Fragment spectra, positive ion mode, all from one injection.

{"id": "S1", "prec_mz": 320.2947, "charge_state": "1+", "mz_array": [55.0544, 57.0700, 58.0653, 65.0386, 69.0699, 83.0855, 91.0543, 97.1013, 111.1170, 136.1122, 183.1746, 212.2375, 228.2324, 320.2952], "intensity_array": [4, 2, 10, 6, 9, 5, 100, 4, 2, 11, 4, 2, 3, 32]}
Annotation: Ion formula C21H38NO+; adduct and structure open. Likely class: Benzene and substituted derivatives. Retention 497 s. CE 60.
Peak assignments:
- 58.0653 C3H8N+
- 65.0386 C5H5+
- 69.0699 C5H9+
- 83.0855 C6H11+
- 91.0543 C7H7+
- 136.1122 C9H14N+
- 320.2952 precursor

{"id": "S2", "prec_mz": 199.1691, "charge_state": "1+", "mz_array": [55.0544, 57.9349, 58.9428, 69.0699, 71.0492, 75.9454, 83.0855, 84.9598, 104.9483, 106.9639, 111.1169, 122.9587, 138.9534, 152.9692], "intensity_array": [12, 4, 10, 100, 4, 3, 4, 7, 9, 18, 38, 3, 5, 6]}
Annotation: Ion formula C12H23O2+; adduct and structure open. Retention 521 s. CE 60.
Peak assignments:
- 55.0544 C4H7+
- 69.0699 C5H9+
- 71.0492 C4H7O+
- 83.0855 C6H11+
- 111.1169 C8H15+ (loss of C4H8O2)

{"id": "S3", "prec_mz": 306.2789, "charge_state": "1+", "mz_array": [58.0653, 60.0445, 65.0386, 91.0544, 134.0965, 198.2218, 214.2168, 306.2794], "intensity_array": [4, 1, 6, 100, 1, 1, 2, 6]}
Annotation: C20H36NO+; most likely C20H36NO as [M]+. No structure assigned. Likely class: Benzene and substituted derivatives. Retention 555 s. CE 60.
Peak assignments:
- 58.0653 C3H8N+
- 65.0386 C5H5+
- 91.0544 C7H7+
- 306.2794 precursor
Possible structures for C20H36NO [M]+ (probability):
- CCCCCCCCCCCC[N+](C)(O)Cc1ccccc1 (in silico) 0.07
- C[N+](C)(CCCCCCCCCCCO)Cc1ccccc1 (in silico) 0.06
- something else 0.87

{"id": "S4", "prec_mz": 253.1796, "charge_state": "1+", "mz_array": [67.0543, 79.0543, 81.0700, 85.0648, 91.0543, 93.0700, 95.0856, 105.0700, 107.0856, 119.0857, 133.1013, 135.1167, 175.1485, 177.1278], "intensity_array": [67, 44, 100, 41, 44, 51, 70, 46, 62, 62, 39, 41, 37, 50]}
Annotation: C15H25O3+; most likely C15H24O3 as [M+H]+. No structure assigned. Retention 500 s. CE 60.
Peak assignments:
- 67.0543 C5H7+
- 79.0543 C6H7+
- 81.0700 C6H9+
- 85.0648 C5H9O+
- 91.0543 C7H7+
- 93.0700 C7H9+
- 95.0856 C7H11+
- 105.0700 C8H9+
- 107.0856 C8H11+
- 119.0857 C9H11+
- 133.1013 C10H13+
- 135.1167 C10H15+
- 175.1485 C13H19+ (loss of C2H6O3)
- 177.1278 C12H17O+ (loss of C3H8O2)

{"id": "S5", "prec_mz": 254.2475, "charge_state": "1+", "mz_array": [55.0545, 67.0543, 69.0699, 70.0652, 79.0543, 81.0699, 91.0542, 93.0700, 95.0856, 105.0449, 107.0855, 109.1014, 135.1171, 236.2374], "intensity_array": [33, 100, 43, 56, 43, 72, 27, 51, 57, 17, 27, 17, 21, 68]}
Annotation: C16H32NO+; most likely C16H31NO as [M+H]+. No structure assigned. Retention 535 s. CE 60.
Peak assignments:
- 55.0545 C4H7+
- 67.0543 C5H7+
- 69.0699 C5H9+
- 70.0652 C4H8N+
- 79.0543 C6H7+
- 81.0699 C6H9+
- 91.0542 C7H7+
- 93.0700 C7H9+
- 95.0856 C7H11+
- 107.0855 C8H11+
- 109.1014 C8H13+
- 135.1171 C10H15+
- 236.2374 C16H30N+ (loss of H2O)

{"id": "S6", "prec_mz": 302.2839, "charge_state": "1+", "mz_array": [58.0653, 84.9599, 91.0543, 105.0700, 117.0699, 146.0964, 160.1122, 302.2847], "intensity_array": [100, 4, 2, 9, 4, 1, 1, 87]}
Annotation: Ion formula C21H36N+; adduct and structure open. Retention 547 s. CE 60.
Peak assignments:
- 58.0653 C3H8N+
- 105.0700 C8H9+
- 117.0699 C9H9+
- 302.2847 precursor

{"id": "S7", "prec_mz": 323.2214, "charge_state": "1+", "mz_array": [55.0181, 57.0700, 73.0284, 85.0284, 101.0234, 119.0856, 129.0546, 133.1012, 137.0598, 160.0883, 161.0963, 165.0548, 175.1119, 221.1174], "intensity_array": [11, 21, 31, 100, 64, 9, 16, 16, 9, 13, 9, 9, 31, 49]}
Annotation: C19H31O4+; most likely C19H30O4 as [M+H]+. No structure assigned. Retention 556 s. CE 60.
Peak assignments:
- 55.0181 C3H3O+
- 57.0700 C4H9+
- 73.0284 C3H5O2+
- 85.0284 C4H5O2+
- 101.0234 C4H5O3+
- 119.0856 C9H11+
- 129.0546 C6H9O3+
- 133.1012 C10H13+
- 137.0598 C8H9O2+
- 160.0883 C11H12O+•
- 161.0963 C11H13O+
- 165.0548 C9H9O3+
- 175.1119 C12H15O+
- 221.1174 C13H17O3+

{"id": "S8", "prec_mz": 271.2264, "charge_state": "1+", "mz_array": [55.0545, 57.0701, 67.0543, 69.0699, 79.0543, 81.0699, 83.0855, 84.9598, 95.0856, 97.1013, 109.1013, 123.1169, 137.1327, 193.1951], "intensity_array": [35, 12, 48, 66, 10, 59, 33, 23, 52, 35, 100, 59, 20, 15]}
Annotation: Ion formula C16H31O3+; adduct and structure open. Retention 535 s. CE 60.
Peak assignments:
- 55.0545 C4H7+
- 57.0701 C4H9+
- 67.0543 C5H7+
- 69.0699 C5H9+
- 79.0543 C6H7+
- 81.0699 C6H9+
- 83.0855 C6H11+
- 95.0856 C7H11+
- 97.1013 C7H13+
- 109.1013 C8H13+
- 123.1169 C9H15+
- 137.1327 C10H17+
- 193.1951 C14H25+ (loss of C2H6O3)

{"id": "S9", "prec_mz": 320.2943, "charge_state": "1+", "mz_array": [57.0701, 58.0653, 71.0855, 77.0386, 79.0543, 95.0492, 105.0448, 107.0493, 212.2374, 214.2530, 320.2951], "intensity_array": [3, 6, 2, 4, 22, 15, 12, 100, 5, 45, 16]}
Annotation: C21H38NO+; most likely C21H38NO as [M]+. No structure assigned. Retention 542 s. CE 60.
Peak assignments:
- 58.0653 C3H8N+
- 77.0386 C6H5+
- 79.0543 C6H7+
- 95.0492 C6H7O+
- 107.0493 C7H7O+
- 212.2374 C14H30N+
- 214.2530 C14H32N+
- 320.2951 precursor
Possible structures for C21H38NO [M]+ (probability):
- dodecyl-[(3-hydroxyphenyl)methyl]-dimethylazanium, CCCCCCCCCCCC[N+](C)(C)Cc1cccc(O)c1 0.15
- CCCCCCCCCCCC[N+](C)(C)Cc1ccc(O)cc1 (in silico) 0.14
- dodecyl-[(2-hydroxyphenyl)methyl]-dimethylazanium, CCCCCCCCCCCC[N+](C)(C)Cc1ccccc1O 0.12
- something else 0.59

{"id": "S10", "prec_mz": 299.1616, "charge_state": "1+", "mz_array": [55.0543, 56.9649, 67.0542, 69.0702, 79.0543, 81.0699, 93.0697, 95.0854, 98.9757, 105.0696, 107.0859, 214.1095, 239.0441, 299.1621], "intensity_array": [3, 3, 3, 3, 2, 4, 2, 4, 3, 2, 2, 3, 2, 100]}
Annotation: Ion formula C17H24NaO3+; adduct and structure open. Another ion of the same compound would help confirm this. Retention 537 s. CE 60.
Peak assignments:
- 55.0543 C4H7+
- 67.0542 C5H7+
- 69.0702 C5H9+
- 79.0543 C6H7+
- 81.0699 C6H9+
- 93.0697 C7H9+
- 95.0854 C7H11+
- 105.0696 C8H9+
- 107.0859 C8H11+
- 299.1621 precursor

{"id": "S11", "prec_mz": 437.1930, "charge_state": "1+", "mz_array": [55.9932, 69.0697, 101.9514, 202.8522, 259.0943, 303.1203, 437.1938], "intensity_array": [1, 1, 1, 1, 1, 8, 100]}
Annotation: C24H30NaO6+; most likely C24H30O6 as [M+Na]+. No structure assigned. Retention 552 s. CE 60.
Peak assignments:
- 69.0697 C5H9+
- 259.0943 C13H16NaO4+
- 303.1203 C15H20NaO5+
- 437.1938 precursor
Possible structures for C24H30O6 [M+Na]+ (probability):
- Dimethyldibenzylidene sorbitol, Cc1ccc(C2OC3COC(c4ccc(C)c(C)c4)OC3C(C(O)CO)O2)cc1C 0.23
- CCc1ccc(C2OC3COC(c4ccc(CC)cc4)OC3C(C(O)CO)O2)cc1 0.05
- Cc1ccc(C2OC3COC(c4ccc(C)cc4C)OC3C(C(O)CO)O2)c(C)c1 0.05
- Cc1ccc(C2OCC(C3OC(c4ccc(C)c(C)c4)OC3C(O)CO)O2)cc1C 0.04
- something else 0.63

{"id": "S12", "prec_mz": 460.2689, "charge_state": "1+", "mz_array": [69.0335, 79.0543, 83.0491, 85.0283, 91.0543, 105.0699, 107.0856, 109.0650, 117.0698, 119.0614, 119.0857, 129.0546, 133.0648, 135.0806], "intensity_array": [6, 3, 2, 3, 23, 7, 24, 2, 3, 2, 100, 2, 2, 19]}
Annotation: Precursor ion composition C26H38NO6+; no structure assigned. Retention 527 s. CE 60.
Peak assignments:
- 69.0335 C4H5O+
- 91.0543 C7H7+
- 105.0699 C8H9+
- 107.0856 C8H11+
- 119.0857 C9H11+
- 135.0806 C9H11O+

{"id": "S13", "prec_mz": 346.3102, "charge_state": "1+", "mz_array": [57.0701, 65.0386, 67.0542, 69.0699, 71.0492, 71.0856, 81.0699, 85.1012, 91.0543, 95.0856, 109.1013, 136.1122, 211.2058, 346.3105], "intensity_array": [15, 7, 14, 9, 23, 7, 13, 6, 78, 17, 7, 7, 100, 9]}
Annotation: C23H40NO+; most likely C23H40NO as [M]+. No structure assigned. Retention 539 s. CE 60.
Peak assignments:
- 57.0701 C4H9+
- 65.0386 C5H5+
- 67.0542 C5H7+
- 69.0699 C5H9+
- 71.0492 C4H7O+
- 71.0856 C5H11+
- 81.0699 C6H9+
- 85.1012 C6H13+
- 91.0543 C7H7+
- 95.0856 C7H11+
- 109.1013 C8H13+
- 136.1122 C9H14N+
- 211.2058 C14H27O+
- 346.3105 precursor
Possible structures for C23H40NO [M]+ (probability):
- CCCCCCCCCC(=O)CCCC[N+](C)(C)Cc1ccccc1 (in silico) 0.19
- something else 0.81

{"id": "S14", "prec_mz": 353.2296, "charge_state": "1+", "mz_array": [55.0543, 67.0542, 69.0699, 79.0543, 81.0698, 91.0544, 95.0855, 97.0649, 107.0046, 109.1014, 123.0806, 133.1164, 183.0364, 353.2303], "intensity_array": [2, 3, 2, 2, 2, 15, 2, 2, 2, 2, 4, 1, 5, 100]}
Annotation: Ion formula C18H34NaO5+; adduct and structure open. Another ion of the same compound would help confirm this. Retention 517 s. CE 60.
Peak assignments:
- 55.0543 C4H7+
- 67.0542 C5H7+
- 69.0699 C5H9+
- 79.0543 C6H7+
- 81.0698 C6H9+
- 91.0544 C7H7+
- 95.0855 C7H11+
- 97.0649 C6H9O+
- 109.1014 C8H13+
- 123.0806 C8H11O+
- 353.2303 precursor

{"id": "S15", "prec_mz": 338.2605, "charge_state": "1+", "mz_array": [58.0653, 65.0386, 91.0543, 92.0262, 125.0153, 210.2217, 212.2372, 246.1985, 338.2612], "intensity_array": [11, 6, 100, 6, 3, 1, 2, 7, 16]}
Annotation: Ion formula C21H37ClN+; adduct and structure open. Likely class: Benzene and substituted derivatives. Retention 547 s. CE 60.
Peak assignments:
- 58.0653 C3H8N+
- 65.0386 C5H5+
- 91.0543 C7H7+
- 92.0262 C3H7ClN+
- 246.1985 C14H29ClN+ (loss of C7H8)
- 338.2612 precursor

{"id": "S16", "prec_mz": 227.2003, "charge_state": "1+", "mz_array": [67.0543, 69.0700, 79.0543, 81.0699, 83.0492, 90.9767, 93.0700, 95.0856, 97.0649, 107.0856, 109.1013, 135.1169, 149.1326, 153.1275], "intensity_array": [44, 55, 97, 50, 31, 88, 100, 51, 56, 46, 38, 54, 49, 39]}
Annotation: C14H27O2+; most likely C14H26O2 as [M+H]+. No structure assigned. Retention 509 s. CE 60.
Peak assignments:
- 67.0543 C5H7+
- 69.0700 C5H9+
- 79.0543 C6H7+
- 81.0699 C6H9+
- 83.0492 C5H7O+
- 93.0700 C7H9+
- 95.0856 C7H11+
- 97.0649 C6H9O+
- 107.0856 C8H11+
- 109.1013 C8H13+
- 149.1326 C11H17+ (loss of C3H10O2)
- 153.1275 C10H17O+ (loss of C4H10O)

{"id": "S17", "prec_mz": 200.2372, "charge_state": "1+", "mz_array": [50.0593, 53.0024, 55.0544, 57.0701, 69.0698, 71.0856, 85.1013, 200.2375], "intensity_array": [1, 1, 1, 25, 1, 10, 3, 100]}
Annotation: Ion formula C13H30N+; adduct and structure open. Likely class: Organonitrogen compounds. Retention 526 s. CE 60.
Peak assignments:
- 57.0701 C4H9+
- 71.0856 C5H11+
- 85.1013 C6H13+
- 200.2375 precursor

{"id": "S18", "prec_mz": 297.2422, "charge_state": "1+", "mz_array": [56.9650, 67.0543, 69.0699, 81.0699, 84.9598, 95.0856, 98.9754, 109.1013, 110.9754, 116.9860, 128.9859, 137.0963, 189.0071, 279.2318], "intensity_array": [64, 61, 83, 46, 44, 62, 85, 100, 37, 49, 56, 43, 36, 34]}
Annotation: Ion formula C18H33O3+; adduct and structure open. Retention 540 s. CE 60.
Peak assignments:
- 67.0543 C5H7+
- 69.0699 C5H9+
- 81.0699 C6H9+
- 95.0856 C7H11+
- 109.1013 C8H13+
- 137.0963 C9H13O+
- 279.2318 C18H31O2+ (loss of H2O)

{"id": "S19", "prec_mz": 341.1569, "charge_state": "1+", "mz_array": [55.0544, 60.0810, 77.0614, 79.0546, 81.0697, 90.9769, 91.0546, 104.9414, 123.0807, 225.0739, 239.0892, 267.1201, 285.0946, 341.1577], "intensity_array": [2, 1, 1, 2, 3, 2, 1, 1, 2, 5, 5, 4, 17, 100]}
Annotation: C15H26NaO7+; most likely C15H26O7 as [M+Na]+. No structure assigned. Retention 516 s. CE 60.
Peak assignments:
- 55.0544 C4H7+
- 79.0546 C6H7+
- 81.0697 C6H9+
- 91.0546 C7H7+
- 123.0807 C8H11O+
- 225.0739 C9H14NaO5+
- 239.0892 C10H16NaO5+
- 267.1201 C12H20NaO5+ (loss of C3H6O2)
- 285.0946 C11H18NaO7+ (loss of C4H8)
- 341.1577 precursor

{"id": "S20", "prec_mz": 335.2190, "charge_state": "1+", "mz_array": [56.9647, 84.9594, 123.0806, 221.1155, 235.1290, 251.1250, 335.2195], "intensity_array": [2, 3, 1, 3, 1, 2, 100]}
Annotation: Unassigned. Retention 542 s. CE 60.

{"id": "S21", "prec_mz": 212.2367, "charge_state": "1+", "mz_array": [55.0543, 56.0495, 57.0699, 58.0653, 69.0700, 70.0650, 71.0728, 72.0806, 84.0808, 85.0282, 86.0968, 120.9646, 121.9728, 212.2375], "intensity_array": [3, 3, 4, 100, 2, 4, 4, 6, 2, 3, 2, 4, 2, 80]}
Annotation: Ion formula C14H30N+; adduct and structure open. Retention 543 s. CE 60.
Peak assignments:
- 57.0699 C4H9+
- 58.0653 C3H8N+
- 70.0650 C4H8N+
- 72.0806 C4H10N+
- 212.2375 precursor

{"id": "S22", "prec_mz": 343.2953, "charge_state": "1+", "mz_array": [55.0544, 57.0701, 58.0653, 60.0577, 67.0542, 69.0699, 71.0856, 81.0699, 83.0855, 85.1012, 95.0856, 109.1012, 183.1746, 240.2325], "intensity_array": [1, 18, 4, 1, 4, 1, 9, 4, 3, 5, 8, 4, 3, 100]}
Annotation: Putatively Lauramidopropyl betaine (C19H38N2O3, [M+H]+): CCCCCCCCCCCC(=O)NCCC[N+](C)(C)CC(=O)[O-] Chain isomers are possible. Class: Organic acids and derivatives / Carboxylic acids and derivatives. Retention 555 s. CE 60.
Peak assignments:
- 57.0701 C4H9+
- 58.0653 C3H8N+
- 67.0542 C5H7+
- 71.0856 C5H11+
- 81.0699 C6H9+
- 83.0855 C6H11+
- 85.1012 C6H13+
- 95.0856 C7H11+
- 109.1012 C8H13+
- 183.1746 C12H23O+
- 240.2325 C15H30NO+

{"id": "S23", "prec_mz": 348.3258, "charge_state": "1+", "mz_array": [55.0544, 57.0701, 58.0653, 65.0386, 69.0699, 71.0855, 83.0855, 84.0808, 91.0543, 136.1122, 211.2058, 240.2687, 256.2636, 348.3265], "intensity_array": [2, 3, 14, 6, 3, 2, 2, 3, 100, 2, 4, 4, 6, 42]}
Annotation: Ion formula C23H42NO+; adduct and structure open. Likely class: Benzene and substituted derivatives. Retention 529 s. CE 60.
Peak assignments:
- 58.0653 C3H8N+
- 65.0386 C5H5+
- 91.0543 C7H7+
- 211.2058 C14H27O+
- 240.2687 C16H34N+
- 256.2636 C16H34NO+ (loss of C7H8)
- 348.3265 precursor

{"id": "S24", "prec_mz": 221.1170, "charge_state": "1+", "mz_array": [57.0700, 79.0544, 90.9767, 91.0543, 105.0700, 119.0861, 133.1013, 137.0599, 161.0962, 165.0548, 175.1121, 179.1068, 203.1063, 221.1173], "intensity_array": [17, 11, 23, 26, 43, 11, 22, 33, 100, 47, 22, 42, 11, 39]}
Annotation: Ion formula C13H17O3+; adduct and structure open. Retention 538 s. CE 60.
Peak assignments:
- 57.0700 C4H9+
- 79.0544 C6H7+
- 91.0543 C7H7+
- 105.0700 C8H9+
- 119.0861 C9H11+
- 133.1013 C10H13+ (loss of C3H4O3)
- 137.0599 C8H9O2+ (loss of C5H8O)
- 161.0962 C11H13O+ (loss of C2H4O2)
- 165.0548 C9H9O3+ (loss of C4H8)
- 175.1121 C12H15O+ (loss of CH2O2)
- 179.1068 C11H15O2+ (loss of C2H2O)
- 203.1063 C13H15O2+ (loss of H2O)
- 221.1173 precursor

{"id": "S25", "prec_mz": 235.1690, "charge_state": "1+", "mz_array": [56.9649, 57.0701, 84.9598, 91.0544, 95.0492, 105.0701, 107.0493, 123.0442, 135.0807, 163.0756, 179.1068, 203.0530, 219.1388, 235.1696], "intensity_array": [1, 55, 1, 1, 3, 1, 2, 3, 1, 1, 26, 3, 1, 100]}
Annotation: Ion formula C15H23O2+; adduct and structure open. Retention 548 s. CE 60.
Peak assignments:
- 57.0701 C4H9+
- 95.0492 C6H7O+
- 123.0442 C7H7O2+
- 179.1068 C11H15O2+ (loss of C4H8)
- 235.1696 precursor

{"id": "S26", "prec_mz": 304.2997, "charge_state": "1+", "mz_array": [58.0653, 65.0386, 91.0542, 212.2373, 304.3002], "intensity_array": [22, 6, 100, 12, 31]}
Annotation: Benzododecinium, CCCCCCCCCCCC[N+](C)(C)Cc1ccccc1 or a close isomer (C21H38N, [M]+). Likely class: Benzene and substituted derivatives. Retention 541 s. CE 60.
Peak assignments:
- 58.0653 C3H8N+
- 65.0386 C5H5+
- 91.0542 C7H7+
- 212.2373 C14H30N+ (loss of C7H8)
- 304.3002 precursor
Possible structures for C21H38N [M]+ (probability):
- Benzododecinium, CCCCCCCCCCCC[N+](C)(C)Cc1ccccc1 0.97
- something else 0.03

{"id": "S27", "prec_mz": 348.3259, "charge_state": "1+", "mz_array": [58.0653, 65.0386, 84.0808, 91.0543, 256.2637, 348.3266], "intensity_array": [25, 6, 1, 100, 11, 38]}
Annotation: Ion formula C23H42NO+; adduct and structure open. Likely class: Benzene and substituted derivatives. Retention 488 s. CE 60.
Peak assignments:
- 58.0653 C3H8N+
- 65.0386 C5H5+
- 91.0543 C7H7+
- 256.2637 C16H34NO+ (loss of C7H8)
- 348.3266 precursor

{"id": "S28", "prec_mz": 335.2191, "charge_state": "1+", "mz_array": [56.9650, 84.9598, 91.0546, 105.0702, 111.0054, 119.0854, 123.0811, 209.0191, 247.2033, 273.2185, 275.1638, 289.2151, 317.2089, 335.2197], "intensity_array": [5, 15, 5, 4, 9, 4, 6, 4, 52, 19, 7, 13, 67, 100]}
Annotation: C18H32NaO4+; most likely C18H32O4 as [M+Na]+. No structure assigned. Retention 515 s. CE 60.
Peak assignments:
- 91.0546 C7H7+
- 105.0702 C8H9+
- 111.0054 C3H4NaO3+
- 119.0854 C9H11+
- 123.0811 C8H11O+
- 247.2033 C15H28NaO+ (loss of C3H4O3)
- 273.2185 C17H30NaO+ (loss of CH2O3)
- 317.2089 C18H30NaO3+ (loss of H2O)
- 335.2197 precursor

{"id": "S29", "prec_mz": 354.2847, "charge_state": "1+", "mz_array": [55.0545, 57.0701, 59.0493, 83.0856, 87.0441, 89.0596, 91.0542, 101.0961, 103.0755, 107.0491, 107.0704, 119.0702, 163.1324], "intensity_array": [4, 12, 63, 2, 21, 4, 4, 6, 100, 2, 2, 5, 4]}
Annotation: C17H40NO6+; most likely C17H36O6 as [M+NH4]+. No structure assigned. Likely class: Organooxygen compounds. Retention 540 s. CE 60.
Peak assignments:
- 57.0701 C4H9+
- 59.0493 C3H7O+
- 87.0441 C4H7O2+
- 89.0596 C4H9O2+
- 101.0961 C6H13O+
- 103.0755 C5H11O2+
- 119.0702 C5H11O3+
- 163.1324 C8H19O3+
Possible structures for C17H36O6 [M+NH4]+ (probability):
- CCCCOCCOCCOCOCCOCCOCCCC 0.42
- something else 0.58

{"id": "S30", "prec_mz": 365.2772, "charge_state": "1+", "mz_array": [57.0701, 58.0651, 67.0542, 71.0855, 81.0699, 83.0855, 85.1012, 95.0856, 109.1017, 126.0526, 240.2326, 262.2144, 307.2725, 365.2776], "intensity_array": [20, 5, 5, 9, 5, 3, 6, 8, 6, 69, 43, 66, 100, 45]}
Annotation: Lauramidopropyl betaine, CCCCCCCCCCCC(=O)NCCC[N+](C)(C)CC(=O)[O-] or a close isomer (C19H38N2O3, [M+Na]+). Likely class: Carboxylic acids and derivatives. Retention 556 s. CE 60.
Peak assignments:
- 57.0701 C4H9+
- 58.0651 C3H8N+
- 67.0542 C5H7+
- 71.0855 C5H11+
- 81.0699 C6H9+
- 85.1012 C6H13+
- 95.0856 C7H11+
- 109.1017 C8H13+
- 126.0526 C4H9NNaO2+
- 240.2326 C15H30NO+
- 262.2144 C15H29NNaO+
- 307.2725 C17H36N2NaO+ (loss of C2H2O2)
- 365.2776 precursor
Possible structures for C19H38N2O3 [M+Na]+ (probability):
- Lauramidopropyl betaine, CCCCCCCCCCCC(=O)NCCC[N+](C)(C)CC(=O)[O-] 0.92
- something else 0.08

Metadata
Sample origin: Cormus domestica
Acquired on: Thermo Q Exactive Orbitrap
Extract: ethanol:water 4:1
Method: positive mode, data-dependent top5 MS2
Material: fruit
Time: T3 (ripening stage 3)
Sample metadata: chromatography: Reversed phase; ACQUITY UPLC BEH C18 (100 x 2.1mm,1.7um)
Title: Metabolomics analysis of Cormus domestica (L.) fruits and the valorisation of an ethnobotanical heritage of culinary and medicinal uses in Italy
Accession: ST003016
